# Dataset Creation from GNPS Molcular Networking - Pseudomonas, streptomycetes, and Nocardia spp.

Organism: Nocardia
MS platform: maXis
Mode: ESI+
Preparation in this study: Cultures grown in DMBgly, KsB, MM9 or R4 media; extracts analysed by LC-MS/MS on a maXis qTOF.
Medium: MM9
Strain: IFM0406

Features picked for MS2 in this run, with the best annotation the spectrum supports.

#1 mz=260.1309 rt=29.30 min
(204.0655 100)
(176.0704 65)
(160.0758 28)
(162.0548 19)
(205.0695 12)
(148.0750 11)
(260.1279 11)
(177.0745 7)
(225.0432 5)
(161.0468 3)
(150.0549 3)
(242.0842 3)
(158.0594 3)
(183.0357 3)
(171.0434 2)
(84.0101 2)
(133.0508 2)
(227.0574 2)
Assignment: Ion C15H18NO3+, likely [M+H]+ of C15H17NO3; structure open.
Peak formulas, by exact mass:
  148.0750: C9H10NO+ loss of C6H8O2
  160.0758: C10H10NO+ loss of C5H8O2
  162.0548: C9H8NO2+ loss of C6H10O
  176.0704: C10H10NO2+ loss of C5H8O
  204.0655: C11H10NO3+ loss of C4H8
  260.1279: C15H18NO3+ precursor

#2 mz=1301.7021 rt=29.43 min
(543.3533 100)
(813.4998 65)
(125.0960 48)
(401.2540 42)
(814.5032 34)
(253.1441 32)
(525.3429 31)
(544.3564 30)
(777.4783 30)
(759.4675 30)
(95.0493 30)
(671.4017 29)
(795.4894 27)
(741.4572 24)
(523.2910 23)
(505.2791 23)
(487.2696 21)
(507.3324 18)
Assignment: Unassigned.

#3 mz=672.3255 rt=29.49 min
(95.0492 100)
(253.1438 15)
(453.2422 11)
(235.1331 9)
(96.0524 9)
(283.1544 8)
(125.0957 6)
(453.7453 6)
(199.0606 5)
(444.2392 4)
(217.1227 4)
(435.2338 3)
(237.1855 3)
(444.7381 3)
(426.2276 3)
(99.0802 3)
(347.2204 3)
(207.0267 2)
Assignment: Unknown.
